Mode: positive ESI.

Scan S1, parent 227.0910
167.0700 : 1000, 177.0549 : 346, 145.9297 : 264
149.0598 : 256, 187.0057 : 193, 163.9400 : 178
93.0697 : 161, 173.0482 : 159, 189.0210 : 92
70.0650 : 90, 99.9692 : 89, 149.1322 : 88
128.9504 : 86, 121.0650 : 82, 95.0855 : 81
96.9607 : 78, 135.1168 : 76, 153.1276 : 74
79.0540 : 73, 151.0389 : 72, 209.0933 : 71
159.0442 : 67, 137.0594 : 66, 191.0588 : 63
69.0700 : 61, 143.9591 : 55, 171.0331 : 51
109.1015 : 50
The ion is C11H15O5+. tR 2.0 min.
Annotated peaks: m/z 69.0700 C5H9+ | m/z 79.0540 C6H7+ | m/z 93.0697 C7H9+ | m/z 95.0855 C7H11+ | m/z 109.1015 C8H13+ | m/z 121.0650 C8H9O+ | m/z 137.0594 C8H9O2+ | m/z 149.0598 C9H9O2+ | m/z 151.0389 C8H7O3+ | m/z 159.0442 C10H7O2+ | m/z 167.0700 C9H11O3+ | m/z 177.0549 C10H9O3+

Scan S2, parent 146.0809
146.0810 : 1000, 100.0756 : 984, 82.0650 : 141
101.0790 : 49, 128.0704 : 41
C6H12NO3+; most likely C6H11NO3 as [M+H]+. No structure assigned. Class: Carboxylic acids and derivatives. tR 2.0 min.
Annotated peaks: m/z 82.0650 C5H8N+ | m/z 100.0756 C5H10NO+ | m/z 128.0704 C6H10NO2+ | m/z 146.0810 C6H12NO3+ precursor
Structure candidates for C6H11NO3 [M+H]+, most likely first: CN1CC(O)CC1C(=O)O 0.20 | O=C(O)C1CCC(O)CN1 0.09 | none of these 0.71

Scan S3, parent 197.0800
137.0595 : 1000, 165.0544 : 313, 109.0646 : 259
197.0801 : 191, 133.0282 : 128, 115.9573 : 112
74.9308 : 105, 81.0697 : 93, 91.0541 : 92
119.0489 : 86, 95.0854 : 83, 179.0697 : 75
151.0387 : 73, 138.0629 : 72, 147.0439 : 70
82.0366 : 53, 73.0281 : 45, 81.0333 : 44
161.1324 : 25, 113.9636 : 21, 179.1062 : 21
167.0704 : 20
The ion is C10H13O4+. tR 2.1 min.
Annotated peaks: m/z 73.0281 C3H5O2+ | m/z 81.0333 C5H5O+ | m/z 81.0697 C6H9+ | m/z 91.0541 C7H7+ | m/z 95.0854 C7H11+ | m/z 109.0646 C7H9O+ | m/z 119.0489 C8H7O+ | m/z 133.0282 C8H5O2+ | m/z 137.0595 C8H9O2+ | m/z 147.0439 C9H7O2+ | m/z 151.0387 C8H7O3+ | m/z 165.0544 C9H9O3+ | m/z 179.0697 C10H11O3+ | m/z 197.0801 C10H13O4+ precursor

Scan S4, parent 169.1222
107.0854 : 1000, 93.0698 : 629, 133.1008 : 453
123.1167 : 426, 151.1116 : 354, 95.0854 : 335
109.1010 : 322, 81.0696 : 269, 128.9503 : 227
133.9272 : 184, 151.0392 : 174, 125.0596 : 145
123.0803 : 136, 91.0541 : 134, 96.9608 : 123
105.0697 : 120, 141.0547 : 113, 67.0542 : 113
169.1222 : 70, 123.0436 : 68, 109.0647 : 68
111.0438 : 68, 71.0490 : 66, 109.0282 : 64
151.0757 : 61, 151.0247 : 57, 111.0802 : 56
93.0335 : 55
C10H17O2+; most likely C10H16O2 as [M+H]+. No structure assigned. tR 2.1 min.
Annotated peaks: m/z 67.0542 C5H7+ | m/z 71.0490 C4H7O+ | m/z 81.0696 C6H9+ | m/z 91.0541 C7H7+ | m/z 93.0698 C7H9+ | m/z 95.0854 C7H11+ | m/z 105.0697 C8H9+ | m/z 107.0854 C8H11+ | m/z 109.0647 C7H9O+ | m/z 109.1010 C8H13+ | m/z 111.0438 C6H7O2+ | m/z 111.0802 C7H11O+ | m/z 123.0803 C8H11O+ | m/z 123.1167 C9H15+ | m/z 125.0596 C7H9O2+ | m/z 133.1008 C10H13+ | m/z 151.1116 C10H15O+ | m/z 169.1222 C10H17O2+ precursor

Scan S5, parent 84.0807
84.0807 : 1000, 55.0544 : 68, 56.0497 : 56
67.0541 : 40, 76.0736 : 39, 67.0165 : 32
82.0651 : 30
The ion is C5H10N+. tR 2.1 min.
Annotated peaks: m/z 55.0544 C4H7+ | m/z 56.0497 C3H6N+ | m/z 67.0541 C5H7+ | m/z 84.0807 C5H10N+ precursor

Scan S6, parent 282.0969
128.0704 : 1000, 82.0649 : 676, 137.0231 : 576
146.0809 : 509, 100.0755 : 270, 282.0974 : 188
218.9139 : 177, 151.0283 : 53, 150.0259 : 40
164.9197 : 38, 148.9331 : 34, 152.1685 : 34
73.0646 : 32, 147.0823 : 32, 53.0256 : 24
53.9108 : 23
Best ion formula, uncertain: C13H16NO6+. tR 2.1 min.
Annotated peaks: m/z 82.0649 C5H8N+ | m/z 100.0755 C5H10NO+ | m/z 128.0704 C6H10NO2+ | m/z 137.0231 C7H5O3+ | m/z 146.0809 C6H12NO3+ | m/z 282.0974 C13H16NO6+ precursor

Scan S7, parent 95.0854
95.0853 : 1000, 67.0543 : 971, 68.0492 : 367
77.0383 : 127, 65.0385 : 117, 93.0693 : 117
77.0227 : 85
The ion is C7H11+. Possibly formed in the source. tR 2.1 min.
Annotated peaks: m/z 65.0385 C5H5+ | m/z 67.0543 C5H7+ | m/z 95.0853 C7H11+ precursor

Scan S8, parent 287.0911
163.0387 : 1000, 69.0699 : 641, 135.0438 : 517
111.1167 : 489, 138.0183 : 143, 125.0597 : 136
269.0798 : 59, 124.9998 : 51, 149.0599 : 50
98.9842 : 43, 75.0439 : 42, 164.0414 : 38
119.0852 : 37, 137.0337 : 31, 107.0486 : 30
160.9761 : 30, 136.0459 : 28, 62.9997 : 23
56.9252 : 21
C16H15O5+; most likely C16H14O5 as [M+H]+. No structure assigned. tR 2.2 min.
Annotated peaks: m/z 69.0699 C5H9+ | m/z 75.0439 C3H7O2+ | m/z 125.0597 C7H9O2+ | m/z 135.0438 C8H7O2+ | m/z 149.0599 C9H9O2+ | m/z 163.0387 C9H7O3+ | m/z 269.0798 C16H13O4+

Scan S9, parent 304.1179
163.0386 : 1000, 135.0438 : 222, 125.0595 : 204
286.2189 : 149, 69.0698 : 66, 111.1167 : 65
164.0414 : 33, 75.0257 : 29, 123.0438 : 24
C16H18NO5+; most likely C16H14O5 as [M+NH4]+. No structure assigned. tR 2.2 min.
Annotated peaks: m/z 69.0698 C5H9+ | m/z 125.0595 C7H9O2+ | m/z 135.0438 C8H7O2+ | m/z 163.0386 C9H7O3+

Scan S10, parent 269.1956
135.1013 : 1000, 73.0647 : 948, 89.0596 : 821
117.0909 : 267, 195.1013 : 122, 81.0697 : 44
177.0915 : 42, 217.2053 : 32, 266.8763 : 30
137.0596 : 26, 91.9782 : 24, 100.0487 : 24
The ion is C12H29O6+. Class: Organooxygen compounds. tR 2.2 min.
Annotated peaks: m/z 73.0647 C4H9O+ | m/z 81.0697 C6H9+ | m/z 89.0596 C4H9O2+ | m/z 117.0909 C6H13O2+ | m/z 135.1013 C6H15O3+

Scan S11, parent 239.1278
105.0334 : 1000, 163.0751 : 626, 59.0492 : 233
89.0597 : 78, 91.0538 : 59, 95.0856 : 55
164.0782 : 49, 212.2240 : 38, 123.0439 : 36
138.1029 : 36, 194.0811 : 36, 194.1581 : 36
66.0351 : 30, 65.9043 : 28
C13H19O4+; most likely C13H18O4 as [M+H]+. No structure assigned. tR 2.2 min.
Annotated peaks: m/z 59.0492 C3H7O+ | m/z 89.0597 C4H9O2+ | m/z 91.0538 C7H7+ | m/z 95.0856 C7H11+ | m/z 105.0334 C7H5O+ | m/z 163.0751 C10H11O2+
Structure candidates for C13H18O4 [M+H]+, most likely first: 2-[2-(2-methoxyethoxy)ethoxy]-1-phenylethanone, COCCOCCOCC(=O)c1ccccc1 0.14 | 1-(2-hydroxypropoxy)propan-2-yl benzoate, CC(O)COCC(C)OC(=O)c1ccccc1 0.09 | none of these 0.77

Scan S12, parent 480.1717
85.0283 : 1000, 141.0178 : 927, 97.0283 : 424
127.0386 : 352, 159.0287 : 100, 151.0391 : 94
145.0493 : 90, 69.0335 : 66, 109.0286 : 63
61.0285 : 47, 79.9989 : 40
C19H30NO13+; most likely C19H26O13 as [M+NH4]+. No structure assigned. Class: Organooxygen compounds. tR 2.2 min.
Annotated peaks: m/z 61.0285 C2H5O2+ | m/z 69.0335 C4H5O+ | m/z 85.0283 C4H5O2+ | m/z 97.0283 C5H5O2+ | m/z 109.0286 C6H5O2+ | m/z 127.0386 C6H7O3+ | m/z 141.0178 C6H5O4+ | m/z 145.0493 C6H9O4+ | m/z 151.0391 C8H7O3+ | m/z 159.0287 C6H7O5+

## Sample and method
Organisms in the study include: Bacteria, Fungi
Acquired on: Q Exactive Plus
Preparation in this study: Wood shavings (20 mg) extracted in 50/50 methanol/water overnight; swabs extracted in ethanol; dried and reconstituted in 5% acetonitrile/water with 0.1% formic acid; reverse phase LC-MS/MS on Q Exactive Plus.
Run details: extract: 50% methanol soak; material: wood shavings extract; method: reverse phase LC-MS/MS, Q Exactive Plus
Study: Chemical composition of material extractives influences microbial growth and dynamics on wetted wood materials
